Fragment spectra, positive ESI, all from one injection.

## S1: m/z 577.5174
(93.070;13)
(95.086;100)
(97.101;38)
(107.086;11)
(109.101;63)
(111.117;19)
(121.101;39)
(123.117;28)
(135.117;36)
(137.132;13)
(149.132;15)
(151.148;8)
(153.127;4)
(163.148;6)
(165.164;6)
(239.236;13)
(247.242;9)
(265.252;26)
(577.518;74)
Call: Ion formula C37H69O4+; adduct and structure open. Likely class: Glycerolipids. Confidence 1.00. RT = 54.6 min.
Annotated peaks: 93.070 = C7H9+; 95.086 = C7H11+; 97.101 = C7H13+; 107.086 = C8H11+; 109.101 = C8H13+; 111.117 = C8H15+; 121.101 = C9H13+; 123.117 = C9H15+; 135.117 = C10H15+; 137.132 = C10H17+; 149.132 = C11H17+; 151.148 = C11H19+; 153.127 = C10H17O+; 163.148 = C12H19+; 165.164 = C12H21+; 239.236 = C16H31O+; 247.242 = C18H31+; 265.252 = C18H33O+; 577.518 = C37H69O4+ precursor

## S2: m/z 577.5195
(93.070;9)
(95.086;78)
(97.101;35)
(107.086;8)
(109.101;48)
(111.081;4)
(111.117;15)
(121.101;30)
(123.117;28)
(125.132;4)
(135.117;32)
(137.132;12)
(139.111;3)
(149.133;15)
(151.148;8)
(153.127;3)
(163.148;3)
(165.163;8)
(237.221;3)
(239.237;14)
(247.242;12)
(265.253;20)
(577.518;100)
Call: Ion formula C37H69O4+; adduct and structure open. Likely class: Glycerolipids. Confidence 1.00. RT = 55.7 min.
Annotated peaks: 93.070 = C7H9+; 95.086 = C7H11+; 97.101 = C7H13+; 107.086 = C8H11+; 109.101 = C8H13+; 111.081 = C7H11O+; 111.117 = C8H15+; 121.101 = C9H13+; 123.117 = C9H15+; 125.132 = C9H17+; 135.117 = C10H15+; 137.132 = C10H17+; 139.111 = C9H15O+; 149.133 = C11H17+; 151.148 = C11H19+; 153.127 = C10H17O+; 163.148 = C12H19+; 165.163 = C12H21+; 237.221 = C16H29O+; 239.237 = C16H31O+; 247.242 = C18H31+; 265.253 = C18H33O+; 577.518 = C37H69O4+ precursor

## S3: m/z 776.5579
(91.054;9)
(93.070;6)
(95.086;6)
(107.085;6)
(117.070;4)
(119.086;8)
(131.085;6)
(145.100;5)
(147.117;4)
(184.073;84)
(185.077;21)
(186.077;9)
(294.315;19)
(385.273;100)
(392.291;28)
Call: Ion formula C45H79NO7P+; adduct and structure open. Confidence 0.99. RT = 56.4 min.
Annotated peaks: 91.054 = C7H7+; 93.070 = C7H9+; 95.086 = C7H11+; 107.085 = C8H11+; 117.070 = C9H9+; 119.086 = C9H11+; 131.085 = C10H11+; 145.100 = C11H13+; 147.117 = C11H15+; 184.073 = C5H15NO4P+; 294.315 = C20H40N+; 385.273 = C25H37O3+; 392.291 = C20H43NO4P+

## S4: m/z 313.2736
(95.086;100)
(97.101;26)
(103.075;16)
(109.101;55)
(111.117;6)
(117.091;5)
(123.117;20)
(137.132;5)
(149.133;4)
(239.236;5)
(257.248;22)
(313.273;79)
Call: Ion formula C19H37O3+; adduct and structure open. Confidence 1.00. RT = 57.3 min.
Annotated peaks: 95.086 = C7H11+; 97.101 = C7H13+; 103.075 = C5H11O2+; 109.101 = C8H13+; 111.117 = C8H15+; 117.091 = C6H13O2+ (loss of C13H24O); 123.117 = C9H15+ (loss of C10H22O3); 137.132 = C10H17+ (loss of C9H20O3); 149.133 = C11H17+ (loss of C8H20O3); 239.236 = C16H31O+ (loss of C3H6O2); 257.248 = C16H33O2+ (loss of C3H4O); 313.273 = C19H37O3+ precursor

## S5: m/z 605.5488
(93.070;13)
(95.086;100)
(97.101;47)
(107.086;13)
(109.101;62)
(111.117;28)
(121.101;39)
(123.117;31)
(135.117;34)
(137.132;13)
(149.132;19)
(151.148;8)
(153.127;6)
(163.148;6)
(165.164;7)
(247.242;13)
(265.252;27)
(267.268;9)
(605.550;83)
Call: C39H73O4+; most likely C39H74O5 as [M+H-H2O]+. No structure assigned. Likely class: Glycerolipids. Confidence 0.95. RT = 57.5 min.
Annotated peaks: 93.070 = C7H9+; 95.086 = C7H11+; 97.101 = C7H13+; 107.086 = C8H11+; 109.101 = C8H13+; 111.117 = C8H15+; 121.101 = C9H13+; 123.117 = C9H15+; 135.117 = C10H15+; 137.132 = C10H17+; 149.132 = C11H17+; 151.148 = C11H19+; 153.127 = C10H17O+; 163.148 = C12H19+; 165.164 = C12H21+; 247.242 = C18H31+; 265.252 = C18H33O+; 267.268 = C18H35O+; 605.550 = C39H73O4+ precursor

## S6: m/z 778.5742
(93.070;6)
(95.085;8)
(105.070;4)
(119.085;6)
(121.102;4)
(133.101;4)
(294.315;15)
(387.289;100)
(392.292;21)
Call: Ion formula C45H81NO7P+; adduct and structure open. Likely class: Glycerophospholipids. Confidence 1.00. RT = 57.2 min.
Annotated peaks: 93.070 = C7H9+; 95.085 = C7H11+; 105.070 = C8H9+; 119.085 = C9H11+; 121.102 = C9H13+; 133.101 = C10H13+; 294.315 = C20H40N+; 387.289 = C25H39O3+; 392.292 = C20H43NO4P+

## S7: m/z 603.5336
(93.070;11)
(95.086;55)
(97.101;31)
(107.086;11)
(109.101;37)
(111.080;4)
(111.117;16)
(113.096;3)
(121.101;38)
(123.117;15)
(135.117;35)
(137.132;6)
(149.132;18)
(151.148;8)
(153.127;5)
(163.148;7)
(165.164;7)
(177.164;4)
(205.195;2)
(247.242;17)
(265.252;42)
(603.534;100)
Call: C39H71O4+; most likely C39H72O5 as [M+H-H2O]+. No structure assigned. Likely class: Glycerolipids. Confidence 0.96. RT = 55.0 min.
Annotated peaks: 93.070 = C7H9+; 95.086 = C7H11+; 97.101 = C7H13+; 107.086 = C8H11+; 109.101 = C8H13+; 111.080 = C7H11O+; 111.117 = C8H15+; 113.096 = C7H13O+; 121.101 = C9H13+; 123.117 = C9H15+; 135.117 = C10H15+; 137.132 = C10H17+; 149.132 = C11H17+; 151.148 = C11H19+; 153.127 = C10H17O+; 163.148 = C12H19+; 165.164 = C12H21+; 177.164 = C13H21+; 205.195 = C15H25+; 247.242 = C18H31+; 265.252 = C18H33O+; 603.534 = C39H71O4+ precursor

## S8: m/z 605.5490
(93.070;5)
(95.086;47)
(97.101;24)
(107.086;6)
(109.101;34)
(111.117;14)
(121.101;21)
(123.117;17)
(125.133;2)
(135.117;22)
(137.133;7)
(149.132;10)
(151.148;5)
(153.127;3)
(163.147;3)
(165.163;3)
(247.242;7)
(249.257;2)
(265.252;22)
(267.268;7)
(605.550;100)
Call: C39H73O4+; most likely C39H74O5 as [M+H-H2O]+. No structure assigned. Likely class: Glycerolipids. Confidence 0.95. RT = 53.1 min.
Annotated peaks: 93.070 = C7H9+; 95.086 = C7H11+; 97.101 = C7H13+; 107.086 = C8H11+; 109.101 = C8H13+; 111.117 = C8H15+; 121.101 = C9H13+; 123.117 = C9H15+; 125.133 = C9H17+; 135.117 = C10H15+; 137.133 = C10H17+; 149.132 = C11H17+; 151.148 = C11H19+; 153.127 = C10H17O+; 163.147 = C12H19+; 165.163 = C12H21+; 247.242 = C18H31+; 249.257 = C18H33+; 265.252 = C18H33O+; 267.268 = C18H35O+; 605.550 = C39H73O4+ precursor

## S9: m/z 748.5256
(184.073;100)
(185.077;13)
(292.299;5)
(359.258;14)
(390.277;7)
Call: Ion formula C43H75NO7P+; adduct and structure open. Confidence 0.96. RT = 51.7 min.
Annotated peaks: 184.073 = C5H15NO4P+; 292.299 = C20H38N+; 359.258 = C23H35O3+; 390.277 = C20H41NO4P+

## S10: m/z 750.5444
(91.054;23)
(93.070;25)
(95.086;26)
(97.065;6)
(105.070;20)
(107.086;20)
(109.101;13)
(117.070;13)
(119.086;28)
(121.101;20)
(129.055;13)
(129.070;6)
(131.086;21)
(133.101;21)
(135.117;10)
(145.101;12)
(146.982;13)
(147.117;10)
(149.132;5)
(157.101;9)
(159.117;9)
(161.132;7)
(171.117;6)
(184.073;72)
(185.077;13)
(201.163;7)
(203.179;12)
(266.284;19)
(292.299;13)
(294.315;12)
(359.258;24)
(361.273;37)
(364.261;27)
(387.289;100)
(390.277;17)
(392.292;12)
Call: Ion formula C43H77NO7P+; adduct and structure open. Confidence 1.00. RT = 55.0 min.
Annotated peaks: 91.054 = C7H7+; 93.070 = C7H9+; 95.086 = C7H11+; 97.065 = C6H9O+; 105.070 = C8H9+; 107.086 = C8H11+; 109.101 = C8H13+; 117.070 = C9H9+; 119.086 = C9H11+; 121.101 = C9H13+; 129.055 = C6H9O3+; 129.070 = C10H9+; 131.086 = C10H11+; 133.101 = C10H13+; 135.117 = C10H15+; 145.101 = C11H13+; 147.117 = C11H15+; 149.132 = C11H17+; 157.101 = C12H13+; 159.117 = C12H15+; 161.132 = C12H17+; 171.117 = C13H15+; 184.073 = C5H15NO4P+; 201.163 = C15H21+; 203.179 = C15H23+; 266.284 = C18H36N+; 292.299 = C20H38N+; 294.315 = C20H40N+; 359.258 = C23H35O3+; 361.273 = C23H37O3+; 364.261 = C18H39NO4P+; 387.289 = C25H39O3+; 390.277 = C20H41NO4P+; 392.292 = C20H43NO4P+

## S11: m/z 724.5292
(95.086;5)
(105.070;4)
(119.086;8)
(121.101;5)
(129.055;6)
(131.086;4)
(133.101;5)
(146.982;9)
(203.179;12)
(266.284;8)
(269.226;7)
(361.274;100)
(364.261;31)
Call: Ion formula C41H75NO7P+; adduct and structure open. Confidence 1.00. RT = 55.4 min.
Annotated peaks: 95.086 = C7H11+; 105.070 = C8H9+; 119.086 = C9H11+; 121.101 = C9H13+; 129.055 = C6H9O3+; 131.086 = C10H11+; 133.101 = C10H13+; 203.179 = C15H23+; 266.284 = C18H36N+; 269.226 = C20H29+; 361.274 = C23H37O3+; 364.261 = C18H39NO4P+

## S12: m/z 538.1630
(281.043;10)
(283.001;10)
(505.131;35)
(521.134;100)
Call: The ion is best explained as C28H21FN7O4+. RT = 53.6 min.
Annotated peaks: 281.043 = C9H6FN6O4+; 505.131 = C27H16FN7O3+•; 521.134 = C28H18FN6O4+ (loss of NH3)

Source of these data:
Source: Homo sapiens
Acquired on: LTQ Orbitrap Velos
Time: 7 h
Strain: Calu-3
Material: cultured lung cells, lipid extract
Treatment: pandemic H1N1 influenza virus (Cal04)
Method: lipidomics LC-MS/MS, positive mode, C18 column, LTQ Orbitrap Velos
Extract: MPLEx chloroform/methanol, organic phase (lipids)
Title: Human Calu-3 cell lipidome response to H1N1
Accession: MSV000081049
